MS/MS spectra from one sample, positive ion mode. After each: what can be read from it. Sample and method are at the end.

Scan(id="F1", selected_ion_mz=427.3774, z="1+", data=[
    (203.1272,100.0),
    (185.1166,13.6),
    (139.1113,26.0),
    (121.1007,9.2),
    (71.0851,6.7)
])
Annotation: Fragments: 203.1272 C10H19O4+, 185.1166 C10H17O3+, 71.0851 C5H11+. Level 3: related to the [M+H]+ ion of Di(2-ethylhexyl) adipate, CCCCC(CC)COC(=O)CCCCC(=O)OCC(CC)CCCC, with +C4H8 (+56.0626 Da). 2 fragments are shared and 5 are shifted. Ion C26H51O4+, neutral C26H50O4. The link is tentative. Eluted at 723 s.

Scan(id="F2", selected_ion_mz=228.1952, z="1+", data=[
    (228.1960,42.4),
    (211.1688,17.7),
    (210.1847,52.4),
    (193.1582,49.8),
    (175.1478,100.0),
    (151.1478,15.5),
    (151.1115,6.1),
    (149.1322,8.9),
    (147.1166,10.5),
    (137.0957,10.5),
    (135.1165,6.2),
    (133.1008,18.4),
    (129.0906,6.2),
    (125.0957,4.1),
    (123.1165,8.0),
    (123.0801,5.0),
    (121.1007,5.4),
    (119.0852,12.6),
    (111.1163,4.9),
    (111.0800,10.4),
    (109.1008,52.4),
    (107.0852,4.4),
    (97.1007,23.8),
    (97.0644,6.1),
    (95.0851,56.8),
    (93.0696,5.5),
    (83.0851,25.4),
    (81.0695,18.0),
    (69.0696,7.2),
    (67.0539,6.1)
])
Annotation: Main product ions: 175.1478 C13H19+, 95.0851 C7H11+. The ion is C13H26NO2+. Likely class: Fatty Acyls. Estimated probability 1.00. Eluted at 645 s.

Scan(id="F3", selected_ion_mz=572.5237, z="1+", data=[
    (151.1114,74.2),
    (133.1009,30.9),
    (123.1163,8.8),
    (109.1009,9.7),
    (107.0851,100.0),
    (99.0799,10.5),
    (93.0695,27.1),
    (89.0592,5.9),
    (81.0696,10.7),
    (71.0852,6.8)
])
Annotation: Fragments: 151.1114 C10H15O+, 133.1009 C10H13+, 107.0851 C8H11+. Formula only (level 4): C34H66O5, [M+NH4]+. Eluted at 735 s.

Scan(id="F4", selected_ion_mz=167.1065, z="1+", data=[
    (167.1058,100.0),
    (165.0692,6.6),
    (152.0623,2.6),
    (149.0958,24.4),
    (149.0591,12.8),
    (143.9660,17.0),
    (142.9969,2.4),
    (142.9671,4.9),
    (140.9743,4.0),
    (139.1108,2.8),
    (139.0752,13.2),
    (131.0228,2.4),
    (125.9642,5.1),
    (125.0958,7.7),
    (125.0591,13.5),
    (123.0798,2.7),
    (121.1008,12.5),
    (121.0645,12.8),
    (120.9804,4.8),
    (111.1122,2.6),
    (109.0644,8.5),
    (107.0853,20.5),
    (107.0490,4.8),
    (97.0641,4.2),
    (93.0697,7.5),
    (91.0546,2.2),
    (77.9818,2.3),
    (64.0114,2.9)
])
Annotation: Fragment formulas: 149.0958 C10H13O+, 125.0591 C7H9O2+, 107.0853 C8H11+. Likely formula C10H14O2 ([M+H]+, ion C10H15O2+). Estimated probability 0.94. Eluted at 899 s.
Chance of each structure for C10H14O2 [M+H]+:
Camphorquinone, CC12CCC(C(=O)C1=O)C2(C)C (0.06)
Oxocamphor, CC1(C)C2CCC1(C=O)C(=O)C2 (0.04)
C=C(C)C1CC(=O)C2(C)OC2C1 (0.04)
6a-hydroxy-3,6-dimethyl-1,3,3a,4-tetrahydropentalen-2-one, CC1=CCC2C(C)C(=O)CC12O (0.03)
none of these (0.83)

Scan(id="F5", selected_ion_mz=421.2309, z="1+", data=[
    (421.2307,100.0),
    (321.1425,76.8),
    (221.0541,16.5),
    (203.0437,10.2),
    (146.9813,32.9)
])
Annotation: Assigned ions: 321.1425 C12H27NaO6P+, 221.0541 C6H15NaO5P+, 203.0437 C6H13NaO4P+, 146.9813 C2H5NaO4P+. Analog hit: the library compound | CCCCOCCOP(=O)(OCCOCCCC)OCCOCCC(C)O | [M+Na]+ | delta -15.9949 | -O. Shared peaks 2, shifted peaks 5. Formula C18H39O7P, [M+Na]+. Probably one oxygen fewer (a deoxy form); the site is not known. The formula is firmer than the structure. Eluted at 575 s.

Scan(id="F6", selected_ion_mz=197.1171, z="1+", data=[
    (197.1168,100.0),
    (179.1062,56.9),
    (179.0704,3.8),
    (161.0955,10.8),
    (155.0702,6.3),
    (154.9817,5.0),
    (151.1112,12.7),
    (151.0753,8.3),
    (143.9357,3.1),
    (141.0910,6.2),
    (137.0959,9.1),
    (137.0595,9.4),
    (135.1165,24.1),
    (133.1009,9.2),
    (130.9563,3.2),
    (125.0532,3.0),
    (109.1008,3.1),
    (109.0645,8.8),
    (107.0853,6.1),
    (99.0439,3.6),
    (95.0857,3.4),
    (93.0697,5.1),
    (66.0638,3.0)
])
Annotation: Neutral losses: H2O (water) to 179.1062. Formula C11H16O3, ion [M+H]+. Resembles Loliolide (CC1(C)CC(O)CC2(C)OC(=O)C=C12) but not peak for peak; possibly an isomer. Compound class: Benzofurans. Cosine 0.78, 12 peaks. Eluted at 881 s.

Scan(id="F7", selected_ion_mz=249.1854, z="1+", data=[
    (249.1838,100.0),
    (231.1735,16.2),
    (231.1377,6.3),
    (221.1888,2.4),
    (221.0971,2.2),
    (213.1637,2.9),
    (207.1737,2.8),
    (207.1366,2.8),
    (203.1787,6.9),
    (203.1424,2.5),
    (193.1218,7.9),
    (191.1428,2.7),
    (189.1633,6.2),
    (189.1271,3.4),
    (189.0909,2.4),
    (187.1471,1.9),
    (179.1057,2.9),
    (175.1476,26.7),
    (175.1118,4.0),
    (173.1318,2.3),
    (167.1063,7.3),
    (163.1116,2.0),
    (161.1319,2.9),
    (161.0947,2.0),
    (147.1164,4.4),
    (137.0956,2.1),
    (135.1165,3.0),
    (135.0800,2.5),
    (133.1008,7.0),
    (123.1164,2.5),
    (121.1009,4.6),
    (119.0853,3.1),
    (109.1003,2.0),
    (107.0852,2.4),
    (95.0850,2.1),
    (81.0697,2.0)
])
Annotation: Fragment formulas: 231.1735 C16H23O+, 193.1218 C12H17O2+, 175.1476 C13H19+. The ion is C16H25O2+. Estimated probability 1.00. Eluted at 512 s.

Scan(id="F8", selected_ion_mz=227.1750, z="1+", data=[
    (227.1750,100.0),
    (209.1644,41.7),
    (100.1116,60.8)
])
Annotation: Main product ions: 209.1644 C12H21N2O+, 100.1116 C6H14N+. The ion is C12H23N2O2+. Estimated probability 1.00. Eluted at 901 s.

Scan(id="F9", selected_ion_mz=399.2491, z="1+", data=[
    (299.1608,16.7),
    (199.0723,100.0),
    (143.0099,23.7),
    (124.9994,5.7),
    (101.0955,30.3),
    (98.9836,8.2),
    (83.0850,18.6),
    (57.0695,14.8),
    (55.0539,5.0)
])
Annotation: Peaks explained: 299.1608 C12H28O6P+, 199.0723 C6H16O5P+, 143.0099 C2H8O5P+, 101.0955 C6H13O+, 83.0850 C6H11+, 57.0695 C4H9+. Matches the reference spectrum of Tri(butoxyethyl)phosphate. Formula C18H39O7P, ion [M+H]+, structure CCCCOCCOP(=O)(OCCOCCCC)OCCOCCCC. Belongs to Organic acids and derivatives > Organic phosphoric acids and derivatives. Eluted at 574 s.

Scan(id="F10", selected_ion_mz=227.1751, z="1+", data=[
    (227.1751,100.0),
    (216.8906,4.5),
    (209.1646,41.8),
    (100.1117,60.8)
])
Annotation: The ion is C12H23N2O2+. Estimated probability 1.00. Eluted at 886 s.

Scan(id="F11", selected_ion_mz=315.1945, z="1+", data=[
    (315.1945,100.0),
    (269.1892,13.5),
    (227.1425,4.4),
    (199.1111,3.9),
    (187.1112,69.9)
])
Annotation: 1,4a-dimethyl-9-oxo-7-propan-2-yl-3,4,10,10a-tetrahydro-2H-phenanthrene-1-carboxylic acid, C20H26O3, [M+H]+, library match (level 2). SMILES CC(C)c1ccc2c(c1)C(=O)CC1C(C)(C(=O)O)CCCC21C. Compound class: Prenol lipids. Eluted at 549 s.

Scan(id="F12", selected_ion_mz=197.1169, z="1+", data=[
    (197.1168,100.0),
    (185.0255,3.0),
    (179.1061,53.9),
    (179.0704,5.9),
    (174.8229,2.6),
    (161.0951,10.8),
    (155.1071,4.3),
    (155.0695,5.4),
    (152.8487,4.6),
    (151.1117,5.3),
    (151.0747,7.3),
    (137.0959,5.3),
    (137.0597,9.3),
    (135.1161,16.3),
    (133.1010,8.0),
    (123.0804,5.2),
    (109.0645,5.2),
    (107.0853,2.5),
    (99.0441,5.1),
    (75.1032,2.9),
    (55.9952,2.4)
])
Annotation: Losses: H2O (water) to 179.1061, H4O2 (two waters) to 161.0951. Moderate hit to Loliolide, CC1(C)CC(O)CC2(C)OC(=O)C=C12; C11H16O3 as [M+H]+. The formula is firmer than the structure. (Organoheterocyclic compounds / Benzofurans). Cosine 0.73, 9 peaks. Eluted at 892 s.

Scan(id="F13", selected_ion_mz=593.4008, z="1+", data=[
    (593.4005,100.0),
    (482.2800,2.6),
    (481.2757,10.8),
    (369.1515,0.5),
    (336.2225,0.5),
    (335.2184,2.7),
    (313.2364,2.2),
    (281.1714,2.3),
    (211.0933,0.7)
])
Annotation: Main product ions: 481.2757 C24H42NaO8+, 335.2184 C18H32NaO4+, 313.2364 C18H33O4+, 281.1714 C14H26NaO4+. Likely formula C32H58O8 ([M+Na]+, ion C32H58NaO8+). Likely class: Fatty Acyls. Estimated probability 0.98. Eluted at 678 s.

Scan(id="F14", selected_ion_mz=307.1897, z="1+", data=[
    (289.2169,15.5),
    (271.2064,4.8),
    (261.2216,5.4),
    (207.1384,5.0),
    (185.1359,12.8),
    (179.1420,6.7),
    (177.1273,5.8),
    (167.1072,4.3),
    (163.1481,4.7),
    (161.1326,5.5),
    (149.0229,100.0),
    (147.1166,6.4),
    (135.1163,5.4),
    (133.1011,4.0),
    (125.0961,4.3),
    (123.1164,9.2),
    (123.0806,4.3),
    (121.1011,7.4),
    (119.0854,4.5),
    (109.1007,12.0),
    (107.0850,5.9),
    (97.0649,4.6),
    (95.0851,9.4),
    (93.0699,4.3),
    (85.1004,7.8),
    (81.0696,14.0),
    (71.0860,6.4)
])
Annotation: Fragments: 149.0229 C8H5O3+, 109.1007 C8H13+, 81.0696 C6H9+. The ion is C18H27O4+. Likely class: Benzene and substituted derivatives. Estimated probability 1.00. Eluted at 579 s.

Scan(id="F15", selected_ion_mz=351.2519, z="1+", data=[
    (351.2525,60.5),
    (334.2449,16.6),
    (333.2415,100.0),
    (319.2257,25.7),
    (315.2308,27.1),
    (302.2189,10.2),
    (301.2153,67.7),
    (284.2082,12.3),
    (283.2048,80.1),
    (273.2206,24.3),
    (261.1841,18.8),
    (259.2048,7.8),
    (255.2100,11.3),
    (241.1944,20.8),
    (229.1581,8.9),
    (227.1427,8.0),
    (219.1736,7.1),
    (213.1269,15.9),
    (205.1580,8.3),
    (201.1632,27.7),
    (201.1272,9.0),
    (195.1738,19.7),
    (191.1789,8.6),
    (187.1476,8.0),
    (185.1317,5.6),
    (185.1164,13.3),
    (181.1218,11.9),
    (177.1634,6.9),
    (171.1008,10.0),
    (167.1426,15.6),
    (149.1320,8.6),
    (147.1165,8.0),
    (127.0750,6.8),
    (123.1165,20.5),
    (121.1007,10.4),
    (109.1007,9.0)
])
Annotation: Main product ions: 333.2415 C21H33O3+, 283.2048 C20H27O+. The ion is C21H35O4+. Likely class: Prenol lipids. Estimated probability 1.00. Eluted at 597 s.

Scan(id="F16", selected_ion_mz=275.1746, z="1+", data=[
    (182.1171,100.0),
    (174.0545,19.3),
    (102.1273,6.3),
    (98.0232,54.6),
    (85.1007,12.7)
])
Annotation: Assigned ions: 182.1171 C10H16NO2+, 174.0545 C10H8NO2+, 98.0232 C4H4NO2+, 85.1007 C6H13+. Likely formula C16H22N2O2 ([M+H]+, ion C16H23N2O2+). Likely class: Benzene and substituted derivatives. Estimated probability 0.97. Eluted at 509 s.

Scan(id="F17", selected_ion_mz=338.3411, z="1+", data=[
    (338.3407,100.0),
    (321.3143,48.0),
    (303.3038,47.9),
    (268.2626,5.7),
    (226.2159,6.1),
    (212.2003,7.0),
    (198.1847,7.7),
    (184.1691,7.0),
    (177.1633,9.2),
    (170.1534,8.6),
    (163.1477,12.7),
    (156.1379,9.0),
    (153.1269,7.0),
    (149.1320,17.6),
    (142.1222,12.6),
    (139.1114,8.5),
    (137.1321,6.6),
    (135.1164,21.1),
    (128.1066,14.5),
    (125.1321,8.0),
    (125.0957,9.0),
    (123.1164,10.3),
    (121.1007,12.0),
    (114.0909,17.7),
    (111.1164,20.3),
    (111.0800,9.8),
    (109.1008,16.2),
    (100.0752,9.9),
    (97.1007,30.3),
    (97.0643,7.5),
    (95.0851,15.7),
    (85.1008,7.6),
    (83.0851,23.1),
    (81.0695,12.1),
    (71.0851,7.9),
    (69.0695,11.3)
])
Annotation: Neutral losses: H3N (ammonia) to 321.3143. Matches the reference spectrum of FA 22:1 amide: C22H43NO, ion [M+H]+. Double-bond position and branching are not determined. Belongs to fatty acid amide. Eluted at 687 s.

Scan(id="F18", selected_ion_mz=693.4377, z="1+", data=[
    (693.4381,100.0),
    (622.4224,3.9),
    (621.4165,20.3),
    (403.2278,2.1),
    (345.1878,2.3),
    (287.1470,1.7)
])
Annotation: Likely formula C33H66O13 ([M+Na]+, ion C33H66NaO13+). This ion alone may not settle the call. Estimated probability 0.91. Eluted at 521 s.

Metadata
Source given for the study: environmental samples
MS platform: LTQ Orbitrap Elite
Material: sea spray aerosol on filter
Data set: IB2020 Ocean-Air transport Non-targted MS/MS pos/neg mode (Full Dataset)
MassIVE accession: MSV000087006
